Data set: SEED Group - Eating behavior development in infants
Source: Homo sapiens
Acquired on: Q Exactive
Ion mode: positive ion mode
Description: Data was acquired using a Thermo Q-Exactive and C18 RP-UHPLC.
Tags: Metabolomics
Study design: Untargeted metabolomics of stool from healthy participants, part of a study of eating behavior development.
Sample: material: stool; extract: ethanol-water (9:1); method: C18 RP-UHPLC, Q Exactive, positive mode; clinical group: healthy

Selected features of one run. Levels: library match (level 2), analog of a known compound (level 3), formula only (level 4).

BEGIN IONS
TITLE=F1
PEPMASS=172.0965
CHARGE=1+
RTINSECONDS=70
55.0547 7 C4H7+
56.9652 14
57.0340 27 C3H5O+
70.0654 21 C4H8N+
71.0494 11 C4H7O+
72.0810 24 C4H10N+
83.0492 11 C5H7O+
84.0809 40 C5H10N+
84.9598 22
85.0285 5 C4H5O2+
85.0649 5 C5H9O+
86.0965 25 C5H12N+
88.0758 4 C4H10NO+
98.0600 4 C5H8NO+
98.0964 7 C6H12N+
99.0440 100 C5H7O2+
102.9701 5
112.0756 7 C6H10NO+
114.0915 5 C6H12NO+
116.0706 5 C5H10NO2+
122.0193 4
126.0913 76 C7H12NO+
126.1276 7
127.0753 43 C7H11O2+
128.1066 5 C7H14NO+
129.1022 4
130.0863 16 C6H12NO2+
141.0257 7
144.1018 9 C7H14NO2+
148.9769 7
149.0123 7
150.0146 6
150.0312 4
154.0862 23 C8H12NO2+
154.1225 11
172.0969 22 C8H14NO3+ (precursor)
END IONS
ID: Ion C8H14NO3+, likely [M+H]+ of C8H13NO3; structure open. (p = 0.84)

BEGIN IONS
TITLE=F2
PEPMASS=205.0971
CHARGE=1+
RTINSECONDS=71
118.0651 9 C8H8N+
132.0807 5 C9H10N+
144.0808 13 C10H10N+
146.0600 82 C9H8NO+
147.0635 4
159.0917 8 C10H11N2+
170.0600 4 C11H8NO+
188.0705 100 C11H10NO2+
189.0739 6
END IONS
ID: C11H12N2O2, seen as [M+H]+. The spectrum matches Tryptophan, NC(Cc1c[nH]c2ccccc12)C(=O)O (MSI level 2). Alternative with the same formula: O=C(O)CNCc1c[nH]c2ccccc12.

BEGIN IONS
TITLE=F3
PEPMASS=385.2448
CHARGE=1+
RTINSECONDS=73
70.0654 47 C4H8N+
72.0810 17 C4H10N+
84.0808 9 C5H10N+
86.0965 17 C5H12N+
87.0441 5 C4H7O2+
89.0597 4
104.0706 12 C4H10NO2+
110.0714 4
116.0705 4
126.0546 4
138.0550 5 C7H8NO2+
141.1024 5 C7H13N2O+
173.0921 100 C7H13N2O3+
174.0957 4
185.1648 10 C10H21N2O+
215.1386 3
350.1393 5
END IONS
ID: Ion C18H33N4O5+, likely [M+H]+ of C18H32N4O5; structure open. (p = 0.90).
Possible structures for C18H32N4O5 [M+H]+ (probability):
CC(C)CC(NC(=O)C(N)C(C)C)C(=O)N1CCCC1C(=O)NCC(=O)O (0.11)
CCC(C)C(NC(=O)C(N)C(C)C)C(=O)N1CCCC1C(=O)NCC(=O)O (in silico) (0.04)
something else (0.85)

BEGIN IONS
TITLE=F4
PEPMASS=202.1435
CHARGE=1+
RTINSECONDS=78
56.9652 15
69.0701 9 C5H9+
70.0654 19 C4H8N+
72.0810 14 C4H10N+
84.0808 24 C5H10N+
84.9597 40
86.0603 6 C4H8NO+
86.0965 66 C5H12N+
88.0757 6 C4H10NO+
100.0756 7 C5H10NO+
102.9701 9
110.0716 5
112.0755 5 C6H10NO+
114.0550 10 C5H8NO2+
114.1025 5
120.0806 13 C8H10N+
128.1069 34 C7H14NO+
129.1020 6
133.0172 6
138.1278 5 C9H16N+
142.1227 18 C8H16NO+
145.1335 42
146.1373 5
156.0774 5
156.1383 100 C9H18NO+
156.1745 17
157.0173 8
157.0760 17
157.1424 5
159.1492 13
161.0121 13
175.0277 9
175.1190 7
179.0227 13
184.1331 51 C10H18NO2+
202.1436 23 C10H20NO3+ (precursor)
END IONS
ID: Ion C10H20NO3+, likely [M+H]+ of C10H19NO3; structure open. Likely class: Carboxylic acids and derivatives. (p = 0.96)

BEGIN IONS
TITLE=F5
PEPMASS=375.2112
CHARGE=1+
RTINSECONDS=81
70.0654 22 C4H8N+
72.0810 13 C4H10N+
74.0602 3
84.0444 4
84.0809 8 C5H10N+
86.0965 34 C5H12N+
95.0491 6 C6H7O+
110.0601 7 C6H8NO+
114.0549 5 C5H8NO2+
116.0706 23 C5H10NO2+
129.1021 8 C6H13N2O+
140.1068 5 C8H14NO+
143.1180 4 C7H15N2O+
144.0807 5 C10H10N+
159.1133 4
170.0811 6 C8H12NO3+
171.1132 3
173.1287 5 C8H17N2O2+
178.1226 44 C11H16NO+
180.1381 10 C11H18NO+
184.0965 6 C9H14NO3+
189.1234 4
196.1330 11 C11H18NO2+
208.0967 5
211.1437 4
214.1437 69 C11H20NO3+
215.1478 5
224.1285 8 C12H18NO3+
226.1056 3
229.1543 15 C11H21N2O3+
230.1583 5
321.1805 100 C17H25N2O4+
322.1841 10
339.1917 45 C17H27N2O5+
340.1953 5
357.2024 16 C17H29N2O6+
END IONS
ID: Ion C17H31N2O7+, likely [M+H]+ of C17H30N2O7; structure open. (p = 0.96)

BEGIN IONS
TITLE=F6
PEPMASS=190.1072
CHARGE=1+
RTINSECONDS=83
55.0547 3
56.9652 4
72.0810 98 C4H10N+
84.9598 6
118.0862 6 C5H12NO2+
120.0808 4
139.0514 4
144.1019 100 C7H14NO2+
145.1054 4
161.0647 8
162.0550 15
END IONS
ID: The ion is C8H16NO4+. (p = 1.00)

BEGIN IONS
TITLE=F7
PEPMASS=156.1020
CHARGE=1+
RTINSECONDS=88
56.9653 11
69.0702 4 C5H9+
70.0654 11 C4H8N+
71.0495 7 C4H7O+
72.0811 5 C4H10N+
72.9374 4
83.0493 4
84.9598 5
86.0601 6 C4H8NO+
86.0839 6
86.0965 4
96.0808 5 C6H10N+
107.0491 4 C7H7O+
110.0713 7
111.0441 3
112.0757 100 C6H10NO+
113.0788 4
113.9637 7
114.0549 7 C5H8NO2+
114.0912 3
128.0706 5 C6H10NO2+
128.1069 3
138.0914 3
139.1229 7
140.1069 10
156.1019 15 C8H14NO2+ (precursor)
END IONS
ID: The ion is C8H14NO2+. (p = 0.99)

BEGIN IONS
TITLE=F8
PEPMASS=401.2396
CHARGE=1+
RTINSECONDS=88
70.0654 100 C4H8N+
71.0687 4
72.0810 5 C4H10N+
84.0808 3
86.0965 14 C5H12N+
89.0596 11 C4H9O2+
101.0709 4 C4H9N2O+
116.0706 8 C5H10NO2+
118.0863 4
133.0859 7
143.1177 10 C7H15N2O+
144.0808 3
187.1076 84 C8H15N2O3+
187.1437 21 C9H19N2O2+
215.1395 6 C10H19N2O3+
217.1184 11 C9H17N2O4+
229.1546 29 C11H21N2O3+
230.1578 4
231.0975 38 C9H15N2O5+
283.1743 5
END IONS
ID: Ion C18H33N4O6+, likely [M+H]+ of C18H32N4O6; structure open. (p = 0.99)

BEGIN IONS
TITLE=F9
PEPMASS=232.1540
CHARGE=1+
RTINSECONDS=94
56.9652 9
69.0701 4 C5H9+
70.0654 13 C4H8N+
72.0810 20 C4H10N+
73.0287 5 C3H5O2+
73.0650 69 C4H9O+
74.0602 4
82.0653 4 C5H8N+
83.0491 4
84.0445 100 C4H6NO+
84.0809 5 C5H10N+
86.0965 20 C5H12N+
88.0393 4
98.0600 9 C5H8NO+
99.0441 12 C5H7O2+
100.0756 8 C5H10NO+
112.1119 9 C7H14N+
116.0706 10 C5H10NO2+
116.1069 70 C6H14NO+
117.0545 16 C5H9O3+
126.0913 4
141.0143 4
142.0862 4
150.0200 8
158.0964 7
158.1174 7 C8H16NO2+
160.0967 8 C7H14NO3+
186.1123 4 C9H16NO3+
186.1487 23 C10H20NO2+
188.0706 4
189.0432 18
198.0485 18
205.0160 4
207.0539 17
214.1438 9 C11H20NO3+
232.1544 19 C11H22NO4+ (precursor)
END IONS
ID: The ion is C11H22NO4+. Likely class: Carboxylic acids and derivatives. (p = 1.00)

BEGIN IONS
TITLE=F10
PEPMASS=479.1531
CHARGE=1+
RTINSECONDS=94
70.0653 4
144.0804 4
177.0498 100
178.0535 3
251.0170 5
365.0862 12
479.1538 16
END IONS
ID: Unassigned.

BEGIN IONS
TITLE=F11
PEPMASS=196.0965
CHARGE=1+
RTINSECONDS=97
56.9652 11
69.0702 11 C5H9+
70.0654 12 C4H8N+
71.0857 6 C5H11+
72.0810 5 C4H10N+
82.0652 7 C5H8N+
84.0808 14 C5H10N+
84.9598 8
86.0965 16
89.0597 100 C4H9O2+
90.0629 6
94.0652 7 C6H8N+
98.0602 5 C5H8NO+
107.0705 6 C4H11O3+
111.0915 7
112.0759 5 C6H10NO+
113.0359 7
120.0806 6 C8H10N+
123.0920 5
126.0918 4 C7H12NO+
133.0859 20
136.0756 17 C8H10NO+
139.0734 5
149.1074 5
150.0552 6 C8H8NO2+
150.0913 20 C9H12NO+
150.1273 12
150.9893 5
153.1022 4
168.1019 16 C9H14NO2+
172.9525 6
178.0858 7 C10H12NO2+
178.1218 5
179.1180 17
189.0427 5
196.0963 19 C10H14NO3+ (precursor)
END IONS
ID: The ion is C10H14NO3+. (p = 0.99)

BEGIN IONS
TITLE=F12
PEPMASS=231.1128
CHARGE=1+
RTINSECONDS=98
56.9652 7
72.0810 4
73.0650 9
74.0238 5 C2H4NO2+
84.0444 16
86.0964 5
116.1069 9
130.0650 17 C9H8N+
144.0807 7 C10H10N+
146.0599 12 C9H8NO+
154.0650 6 C11H8N+
158.0964 100 C11H12N+
159.1008 4
168.0807 19 C12H10N+
188.0704 29 C11H10NO2+
189.0433 7
207.0539 5
214.0861 27 C13H12NO2+
231.1126 15 C13H15N2O2+ (precursor)
END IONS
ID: Tentative: Tetrahydroharman-3-carboxylic acid (C13H14N2O2, [M+H]+), CC1NC(C(=O)O)Cc2c1[nH]c1ccccc21, or a close isomer.

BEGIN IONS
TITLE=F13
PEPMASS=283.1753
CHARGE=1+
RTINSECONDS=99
70.0654 3
73.0286 7
87.0441 5 C4H7O2+
89.0597 100 C4H9O2+
97.0760 5
128.9859 3
133.0858 41
138.1151 4
146.9965 5
169.0972 4
170.0423 4
177.1121 7 C8H17O4+
197.1284 10
239.1489 9 C10H23O6+
END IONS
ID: Level 3: C12H26O7 | [M+H]+ | Hexaethylene glycol or isomer | OCCOCCOCCOCCOCCOCCO

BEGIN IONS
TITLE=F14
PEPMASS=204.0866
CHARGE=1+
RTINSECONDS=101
56.9652 28
60.0448 22 C2H6NO+
69.0702 14 C5H9+
70.0654 32 C4H8N+
72.0811 15 C4H10N+
73.0287 20 C3H5O2+
84.0445 65 C4H6NO+
84.0809 28 C5H10N+
84.9598 20
86.0966 24 C5H12N+
88.0757 45 C4H10NO+
96.0444 11 C5H6NO+
98.0598 12 C5H8NO+
99.0438 10 C5H7O2+
107.0006 9
109.0758 11
113.0358 18
114.0550 12 C5H8NO2+
116.0706 16 C5H10NO2+
117.0545 39 C5H9O3+
120.0808 17
126.0549 100 C6H8NO2+
126.0913 13 C7H12NO+
138.0550 34 C7H8NO2+
144.0654 29 C6H10NO3+
144.1017 13
146.0600 44
146.9961 11
149.0123 12
157.1420 14
161.0650 15
181.0542 14
186.0769 12 C8H12NO4+
188.0707 52
189.0434 10
190.0597 12
END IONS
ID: The ion is C8H14NO5+. (p = 0.98).
Possible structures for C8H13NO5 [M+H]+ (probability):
CC(=O)NC1C2OCC(O2)C(O)C1O (0.07)
CC1=NC2C(O1)OC(CO)C(O)C2O (0.03)
something else (0.90)

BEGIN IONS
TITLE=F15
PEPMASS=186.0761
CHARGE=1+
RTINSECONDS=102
56.9652 14
60.0448 5 C2H6NO+
69.0702 11 C5H9+
70.0654 20 C4H8N+
72.0810 10 C4H10N+
84.0444 45 C4H6NO+
84.0808 12 C5H10N+
84.9597 46
86.0964 19 C5H12N+
96.0443 6 C5H6NO+
98.0600 13 C5H8NO+
102.9701 11
113.9636 14
116.0706 6 C5H10NO2+
120.9807 5
124.0392 9 C6H6NO2+
126.0549 100 C6H8NO2+
126.0913 6
127.0391 4 C6H7O3+
128.1068 8
128.9857 4
129.1022 6
131.9743 6
140.0706 4
140.1069 7
140.1433 20
144.0654 24 C6H10NO3+
145.1332 7
146.9967 7
158.0961 4
164.0173 11
168.0655 9 C8H10NO3+
168.0808 7
168.1016 7
168.1377 4
186.0756 12 C8H12NO4+ (precursor)
END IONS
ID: The ion is C8H12NO4+. (p = 1.00).
Possible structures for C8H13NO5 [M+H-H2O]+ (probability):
CC(=O)NC1C2OCC(O2)C(O)C1O (0.16)
something else (0.84)

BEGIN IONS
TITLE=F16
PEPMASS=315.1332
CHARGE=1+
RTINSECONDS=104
70.0655 25 C4H8N+
72.0810 38 C4H10N+
84.0808 14 C5H10N+
85.0285 21 C4H5O2+
86.0965 29 C5H12N+
87.0441 57 C4H7O2+
89.0597 42
103.0389 56 C4H7O3+
116.0706 20 C5H10NO2+
133.0859 15
149.0597 27 C9H9O2+
158.0965 19 C11H12N+
171.1490 25
175.0966 16
201.0071 15
210.0913 66 C14H12NO+
212.1073 13 C14H14NO+
224.1070 63 C15H14NO+
226.0864 22 C14H12NO2+
227.1181 25 C14H15N2O+
228.1037 14
236.1070 12 C16H14NO+
238.0863 57 C15H12NO2+
252.1017 100 C16H14NO2+
254.1188 15
255.1127 20 C15H15N2O2+
256.0965 28 C15H14NO3+
268.0962 62 C16H14NO3+
269.1278 34 C16H17N2O2+
270.1117 31 C16H16NO3+
280.0961 48 C17H14NO3+
287.1381 20 C16H19N2O3+
297.1227 18 C17H17N2O3+
297.1534 12
298.1063 49 C17H16NO4+
315.1333 93 C17H19N2O4+ (precursor)
END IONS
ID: Best ion formula, uncertain: C17H19N2O4+. (p = 0.63)

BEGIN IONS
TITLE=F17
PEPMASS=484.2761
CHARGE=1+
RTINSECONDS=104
70.0654 52 C4H8N+
72.0811 6 C4H10N+
86.0964 4
116.0706 19 C5H10NO2+
143.1180 10 C7H15N2O+
171.1127 15 C8H15N2O2+
177.0499 5 C5H9N2O5+
199.1079 7 C9H15N2O3+
213.1233 100 C10H17N2O3+
214.1266 5
272.1597 3
314.1704 8 C14H24N3O5+
END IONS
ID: Ion C22H38N5O7+, likely [M+H]+ of C22H37N5O7; structure open. Likely class: Polypeptides. (p = 1.00).
Possible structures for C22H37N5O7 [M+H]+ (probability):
CC(N)C(=O)NC(C(=O)NC(C(=O)N1CCCC1C(=O)N1CCCC1C(=O)O)C(C)O)C(C)C (in silico) (0.16)
something else (0.84)

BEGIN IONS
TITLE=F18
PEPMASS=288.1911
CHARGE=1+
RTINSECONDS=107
60.0560 7
70.0654 30 C4H8N+
72.0810 37 C4H10N+
75.0555 7 C2H7N2O+
86.0965 47 C5H12N+
112.0868 5 C5H10N3+
116.0706 5 C5H10NO2+
118.0862 5 C5H12NO2+
128.1069 36 C7H14NO+
129.1021 100 C6H13N2O+
132.1019 20 C6H14NO2+
142.1226 4 C8H16NO+
143.1178 48 C7H15N2O+
144.0806 3
157.0972 22 C7H13N2O2+
171.1128 9 C8H15N2O2+
175.1190 19
229.1547 4 C11H21N2O3+
271.1761 9
END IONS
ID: Ion C13H26N3O4+, likely [M+H]+ of C13H25N3O4; structure open. (p = 0.97).
Possible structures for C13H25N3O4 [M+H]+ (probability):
Gly-Ile-Val, CCC(C)C(NC(=O)CN)C(=O)NC(C(=O)O)C(C)C (0.07)
Gly-Val-Ile, CCC(C)C(NC(=O)C(NC(=O)CN)C(C)C)C(=O)O (0.06)
something else (0.87)
